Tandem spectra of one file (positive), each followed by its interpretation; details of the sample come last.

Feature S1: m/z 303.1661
> 68.0499 9 (C4H6N+)
> 70.0655 42 (C4H8N+)
> 72.0447 9 (C3H6NO+)
> 85.0761 6 (C4H9N2+)
> 86.0602 100 (C4H8NO+)
> 113.0710 16 (C5H9N2O+)
> 114.0550 31 (C5H8NO2+)
> 127.0866 61 (C6H11N2O+)
> 128.0706 40 (C6H10NO2+)
> 131.0816 75 (C5H11N2O2+)
> 145.0972 51 (C6H13N2O2+)
> 173.0922 12 (C7H13N2O3+)
> 195.1131 10 (C10H15N2O2+)
> 208.8831 9
> 226.8938 23
> 228.1350 7 (C10H18N3O3+ (loss of C2H5NO2))
> 280.8683 5
> 285.1560 20 (C12H21N4O4+ (loss of H2O))
> 303.1664 19 (C12H23N4O5+ (precursor))
Ion C12H23N4O5+, likely [M+H]+ of C12H22N4O5; structure open. Class: Carboxylic acids and derivatives. Eluted at 34 s.
Chance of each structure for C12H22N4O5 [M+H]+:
- 0.23 CC(=O)N(O)CCCC(N)C(=O)NC1CCCN(O)C1=O (in silico)
- 0.77 something else

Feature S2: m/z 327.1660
> 68.0498 19 (C4H6N+)
> 70.0655 100 (C4H8N+)
> 85.0763 8 (C4H9N2+)
> 86.0602 66 (C4H8NO+)
> 96.0444 5 (C5H6NO+)
> 98.0603 5 (C5H8NO+)
> 112.0758 51 (C6H10NO+)
> 113.0710 38 (C5H9N2O+)
> 114.0550 28 (C5H8NO2+)
> 128.0710 7 (C6H10NO2+)
> 137.0714 4 (C7H9N2O+)
> 151.0867 5 (C8H11N2O+)
> 152.1188 6 (C8H14N3+)
> 163.0871 5 (C9H11N2O+)
> 165.0661 9 (C8H9N2O2+)
> 165.1026 18 (C9H13N2O+)
> 180.1135 5 (C9H14N3O+)
> 181.0974 6 (C9H13N2O2+)
> 191.0820 9 (C10H11N2O2+)
> 192.1137 4 (C10H14N3O+)
> 193.0973 65 (C10H13N2O2+)
> 194.1006 5
> 208.1086 10 (C10H14N3O2+)
> 210.1243 6 (C10H16N3O2+)
> 226.1188 32 (C10H16N3O3+)
> 252.1349 14 (C12H18N3O3+ (loss of C2H5NO2))
> 285.1567 16 (C12H21N4O4+ (loss of C2H2O))
> 327.1658 26 (C14H23N4O5+ (precursor))
Composition C14H23N4O5+; not identified further. Class: Carboxylic acids and derivatives. Eluted at 36 s.
Chance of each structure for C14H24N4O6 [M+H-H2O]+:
- 0.28 Rhodotorulic acid, CC(=O)N(O)CCCC1N=C(O)C(CCCN(O)C(C)=O)N=C1O
- 0.72 something else

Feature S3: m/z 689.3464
> 86.0602 19 (C4H8NO+)
> 90.9393 7
> 113.0709 13 (C5H9N2O+)
> 127.0863 8 (C6H11N2O+)
> 131.0814 14 (C5H11N2O2+)
> 232.8613 7
> 270.1443 9 (C12H20N3O4+)
> 285.1556 26
> 303.1664 14
> 345.1774 100
> 346.1802 10
> 630.5106 8
Composition C28H49N8O12+; not identified further. Class: Carboxylic acids and derivatives. Eluted at 37 s.

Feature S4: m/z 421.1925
> 56.0500 33
> 73.0763 27
> 91.0866 9
> 100.0757 18 (C5H10NO+)
> 115.0868 10 (C5H11N2O+)
> 116.0707 91 (C5H10NO2+ from *CCCN(O)C(C)=O)
> 133.0973 100 (C5H13N2O2+ from *NCCCN(O)C(C)=O)
> 168.0657 34 (C8H10NO3+)
> 178.0497 12 (C9H8NO3+)
> 183.0766 17 (C8H11N2O3+)
> 193.0609 69 (C9H9N2O3+)
> 201.0871 45 (C8H13N2O4+)
> 211.0717 29 (C9H11N2O4+)
> 213.0871 6 (C9H13N2O4+)
> 214.0713 6 (C9H12NO5+)
> 228.0978 7 (C9H14N3O4+)
> 229.0816 10 (C9H13N2O5+)
> 243.0979 35 (C10H15N2O5+)
> 246.1096 8 (C9H16N3O5+)
> 247.0932 7 (C9H15N2O6+ from *C(O)(CC(=O)NCCCN(O)C(C)=O)C(=O)O)
> 253.0822 8
> 261.1088 11 (C10H17N2O6+ from *CC(O)(CC(=O)NCCCN(O)C(C)=O)C(=O)O)
> 325.1502 11
> 343.1615 22 (C14H23N4O6+ (loss of C2H6O3))
> 361.1721 27 (C14H25N4O7+ (loss of C2H4O2))
> 375.1874 13
> 385.1718 7
> 403.1824 47 (C16H27N4O8+ (loss of H2O))
Neutral formula C16H28N4O9 ([M+H]+); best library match Schizokinen, SMILES CC(=O)N(O)CCCNC(=O)CC(O)(CC(=O)NCCCN(O)C(C)=O)C(=O)O. Class: Lipids and lipid-like molecules > Fatty Acyls. Eluted at 38 s.

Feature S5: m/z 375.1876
> 56.0500 13 (C3H6N+)
> 73.0765 9 (C3H9N2+)
> 100.0758 9 (C5H10NO+)
> 115.0867 4 (C5H11N2O+)
> 116.0708 57 (C5H10NO2+)
> 133.0972 100 (C5H13N2O2+)
> 168.0654 24 (C8H10NO3+)
> 183.0759 16 (C8H11N2O3+)
> 201.0871 32 (C8H13N2O4+)
> 243.0982 36 (C10H15N2O5+)
Ion C15H27N4O7+, likely [M+H]+ of C15H26N4O7; structure open. Eluted at 47 s.
Chance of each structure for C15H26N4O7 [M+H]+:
- 0.22 CC(=O)N(O)CCCNC(=O)CC(=O)CC(=O)NCCCN(O)C(C)=O (in silico)
- 0.78 something else

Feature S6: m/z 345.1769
> 54.9134 4
> 68.0499 15 (C4H6N+)
> 70.0656 28 (C4H8N+)
> 86.0602 100 (C4H8NO+)
> 108.1252 6
> 113.0710 38 (C5H9N2O+)
> 114.0550 28 (C5H8NO2+)
> 127.0868 36 (C6H11N2O+)
> 128.0709 26 (C6H10NO2+)
> 131.0818 60 (C5H11N2O2+)
> 145.0978 35 (C6H13N2O2+)
> 162.8873 5
> 167.0809 9 (C8H11N2O2+)
> 173.0925 23 (C7H13N2O3+)
> 192.1137 11 (C10H14N3O+)
> 193.0978 8 (C10H13N2O2+)
> 195.1130 18 (C10H15N2O2+)
> 208.1084 13 (C10H14N3O2+)
> 210.1238 18 (C10H16N3O2+)
> 226.1194 14 (C10H16N3O3+)
> 270.1446 19 (C12H20N3O4+ (loss of C2H5NO2))
> 279.9691 5
> 285.1559 71 (C12H21N4O4+ (loss of C2H4O2))
> 303.1677 38 (C12H23N4O5+ (loss of C2H2O))
> 345.1771 41 (C14H25N4O6+ (precursor))
Formula C14H24N4O6, ion [M+H]+. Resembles Rhodotorulic acid (CC(=O)N(O)CCCC1NC(=O)C(CCCN(O)C(C)=O)NC1=O) but not peak for peak; possibly an isomer. (Organic acids and derivatives / Carboxylic acids and derivatives). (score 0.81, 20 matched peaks). Eluted at 61 s.

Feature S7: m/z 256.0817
> 60.0449 16 (C2H6NO+)
> 84.9599 9
> 102.0551 22 (C4H8NO2+)
> 120.0657 81 (C4H10NO3+)
> 137.0235 100 (C7H5O3+)
> 237.9089 7
> 238.0705 7 (C11H12NO5+ (loss of H2O))
methyl 2-[(2,3-dihydroxybenzoyl)amino]-3-hydroxypropanoate, C11H13NO6, [M+H]+, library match (level 2). SMILES COC(=O)C(CO)N=C(O)c1cccc(O)c1O. Belongs to Benzenoids / Benzene and substituted derivatives. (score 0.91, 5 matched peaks). Eluted at 130 s.

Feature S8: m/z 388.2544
> 89.0599 100 (C4H9O2+ from *CCOCCO)
> 133.0861 63 (C6H13O3+ from *CCOCCOCCO)
> 177.1124 17 (C8H17O4+ from *CCOCCOCCOCCO)
> 371.2280 15 (C16H35O9+ (loss of NH3))
Best structure, with high confidence: Octaethylene glycol, OCCOCCOCCOCCOCCOCCOCCOCCO (C16H34O9, [M+NH4]+). Class: Organooxygen compounds. Eluted at 147 s.
Chance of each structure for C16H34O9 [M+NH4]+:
- 0.90 Octaethylene glycol, OCCOCCOCCOCCOCCOCCOCCOCCO
- 0.10 something else

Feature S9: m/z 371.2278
> 89.0598 100 (C4H9O2+ from *CCOCCO)
> 133.0861 53 (C6H13O3+ from *CCOCCOCCO)
> 177.1124 13 (C8H17O4+ from *CCOCCOCCOCCO)
Best structure, with high confidence: Octaethylene glycol, OCCOCCOCCOCCOCCOCCOCCOCCO (C16H34O9, [M+H]+). Class: Organooxygen compounds. Eluted at 147 s.
Chance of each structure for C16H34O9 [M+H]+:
- 0.92 Octaethylene glycol, OCCOCCOCCOCCOCCOCCOCCOCCO
- 0.08 something else

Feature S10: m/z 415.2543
> 87.0443 6 (C4H7O2+)
> 89.0599 100 (C4H9O2+ from *CCOCCO)
> 116.9519 4
> 119.0852 5 (C9H11+)
> 133.0860 60 (C6H13O3+ from *CCOCCOCCO)
> 177.1130 17 (C8H17O4+ from *CCOCCOCCOCCO)
Best structure, with high confidence: Nonaethylene glycol, OCCOCCOCCOCCOCCOCCOCCOCCOCCO (C18H38O10, [M+H]+). Class: Organooxygen compounds. Eluted at 158 s.
Chance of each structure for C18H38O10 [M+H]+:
- 0.92 Nonaethylene glycol, OCCOCCOCCOCCOCCOCCOCCOCCOCCO
- 0.08 something else

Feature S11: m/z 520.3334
> 87.0442 8 (C4H7O2+)
> 89.0599 100 (C4H9O2+ from *CCOCCO)
> 133.0861 60 (C6H13O3+ from *CCOCCOCCO)
> 177.1128 18 (C8H17O4+ from *CCOCCOCCOCCO)
> 503.3088 4 (C22H47O12+ (loss of NH3))
[M+NH4]+ of undecaethylene glycol (C22H46O12); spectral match. OCCOCCOCCOCCOCCOCCOCCOCCOCCOCCOCCO. Belongs to Organic oxygen compounds / Organooxygen compounds. Eluted at 172 s.

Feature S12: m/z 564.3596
> 87.0441 9 (C4H7O2+)
> 89.0599 100 (C4H9O2+)
> 133.0860 59 (C6H13O3+)
> 177.1123 12 (C8H17O4+)
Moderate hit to dodecaethylene glycol, OCCOCCOCCOCCOCCOCCOCCOCCOCCOCCOCCOCCO; C24H50O13 as [M+NH4]+. The formula is firmer than the structure. Compound class: Organic oxygen compounds / Organooxygen compounds. Eluted at 178 s.

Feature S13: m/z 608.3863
> 87.0443 14 (C4H7O2+)
> 89.0599 100 (C4H9O2+ from *CCOCCO)
> 133.0860 60 (C6H13O3+ from *CCOCCOCCO)
> 177.1126 13 (C8H17O4+ from *CCOCCOCCOCCO)
> 222.2385 4
> 346.9750 4
Best structure, with high confidence: HO-PEG13-OH, OCCOCCOCCOCCOCCOCCOCCOCCOCCOCCOCCOCCOCCO (C26H54O14, [M+NH4]+). Class: Organooxygen compounds. Eluted at 183 s.
Chance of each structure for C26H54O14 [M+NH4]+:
- 0.97 HO-PEG13-OH, OCCOCCOCCOCCOCCOCCOCCOCCOCCOCCOCCOCCOCCO
- 0.03 something else

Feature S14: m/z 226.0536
> 89.0058 10 (C3H5OS+)
> 90.9769 21
> 103.9736 4
> 113.9455 6
> 120.0446 91 (C7H6NO+)
> 154.0323 13 (C7H8NOS+ (loss of C3H4O2))
> 178.0324 68 (C9H8NOS+ (loss of CH4O2))
> 190.0324 13 (C10H8NOS+ (loss of 2 H2O))
> 203.9406 5
> 208.0430 100 (C10H10NO2S+ (loss of H2O))
> 221.9062 7
> 226.0537 98 (C10H12NO3S+ (precursor))
Ion C10H12NO3S+, likely [M+H]+ of C10H11NO3S; structure open. Eluted at 191 s.
Chance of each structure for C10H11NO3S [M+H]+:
- 0.05 OCC1N=C(c2ccccc2O)SC1O (in silico)
- 0.04 Oc1ccccc1C1=NC(C(O)O)CS1 (in silico)
- 0.03 OCC1(O)CSC(c2ccccc2O)=N1 (in silico)
- 0.88 something else

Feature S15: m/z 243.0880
> 142.8704 1
> 172.0869 16 (C10H10N3+ (loss of C2HNO2))
> 174.1040 1
> 190.0983 1
> 198.0667 2 (C11H8N3O+ (loss of CH3NO))
> 200.0818 4 (C11H10N3O+ (loss of HNCO))
> 216.0769 12 (C11H10N3O2+ (loss of HCN))
> 218.0943 1
> 243.0880 100 (C12H11N4O2+ (precursor))
[M+H]+ of lumichrome (C12H10N4O2); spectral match. Cc1cc2nc3nc(O)nc(O)c3nc2cc1C. (Pteridines and derivatives). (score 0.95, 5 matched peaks). Eluted at 193 s.

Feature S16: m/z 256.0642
> 58.9955 10 (C2H3S+)
> 61.0288 12 (C2H5O2+)
> 84.9602 6
> 86.9900 21 (C3H3OS+)
> 119.0164 21 (C4H7O2S+)
> 120.0445 35 (C7H6NO+)
> 178.0323 100 (C9H8NOS+ (loss of C2H6O3))
> 179.0353 6
> 206.0273 94 (C10H8NO2S+ (loss of CH6O2))
> 207.0314 7
> 222.9450 4
> 224.0384 18 (C10H10NO3S+ (loss of CH4O))
> 232.9281 7
> 238.0538 33 (C11H12NO3S+ (loss of H2O))
> 250.9391 6
> 256.0642 30 (C11H14NO4S+ (precursor))
Ion C11H14NO4S+, likely [M+H]+ of C11H13NO4S; structure open. Eluted at 201 s.

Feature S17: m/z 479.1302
> 60.0449 11 (C2H6NO+)
> 120.0657 5 (C4H10NO3+)
> 137.0236 34 (C7H5O3+)
> 150.0553 6 (C8H8NO2+)
> 178.0500 16 (C9H8NO3+)
> 196.0604 17 (C9H10NO4+)
> 224.0557 13 (C10H10NO5+)
> 238.0713 100 (C11H12NO5+)
> 239.0751 5
Composition C21H23N2O11+; not identified further. Class: Peptidomimetics. Eluted at 205 s.

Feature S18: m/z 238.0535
> 58.9956 24 (C2H3S+)
> 61.0290 14 (C2H5O2+)
> 74.0603 9 (C3H8NO+)
> 84.9597 37
> 86.9903 31 (C3H3OS+)
> 102.9709 9
> 104.9591 8
> 119.0163 40 (C4H7O2S+)
> 120.0445 44 (C7H6NO+)
> 123.0444 19 (C7H7O2+)
> 136.0400 14 (C7H6NO2+)
> 137.0235 32 (C7H5O3+)
> 150.0554 73 (C8H8NO2+ (loss of C3H4OS))
> 150.0664 12
> 178.0331 77 (C9H8NOS+ (loss of C2H4O2))
> 178.0507 100 (C9H8NO3+ (loss of C2H4S))
> 206.0276 45 (C10H8NO2S+ (loss of CH4O))
Ion C11H12NO3S+, likely [M+H]+ of C11H11NO3S; structure open. Class: Carboxylic acids and derivatives. Eluted at 206 s.
Chance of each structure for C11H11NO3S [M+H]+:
- 0.48 COC(=O)C1CSC(c2ccccc2O)=N1
- 0.52 something else

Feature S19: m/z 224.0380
> 58.9955 6 (C2H3S+)
> 86.9901 8 (C3H3OS+)
> 105.0006 4 (C3H5O2S+)
> 120.0446 68 (C7H6NO+)
> 178.0323 35 (C9H8NOS+ (loss of CH2O2))
> 224.0381 100 (C10H10NO3S+ (precursor))
C10H9NO3S, seen as [M+H]+. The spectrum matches Dihydroaeruginoic acid, O=C(O)C1CSC(c2ccccc2O)=N1 (MSI level 2). Compound class: Organic acids and derivatives / Carboxylic acids and derivatives. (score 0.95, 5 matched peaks). Eluted at 228 s.

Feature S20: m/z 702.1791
> 60.0449 15 (C2H6NO+)
> 137.0235 46 (C7H5O3+)
> 150.0556 7 (C8H8NO2+)
> 171.0766 7 (C7H11N2O3+)
> 178.0502 21 (C9H8NO3+)
> 196.0607 21 (C9H10NO4+)
> 206.0450 19 (C10H8NO4+)
> 224.0558 63 (C10H10NO5+)
> 225.0599 4
> 238.0714 100 (C11H12NO5+)
> 239.0744 6
> 242.0656 5 (C10H12NO6+)
Composition C31H32N3O16+; not identified further. Class: Benzene and substituted derivatives. Eluted at 237 s.

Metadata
Mass spectrometer: Q Exactive
Treatment: iron added
Run type: standard
Data set: Cheese culture extracts 20190516
Tags: cheese, bacteria, siderophore
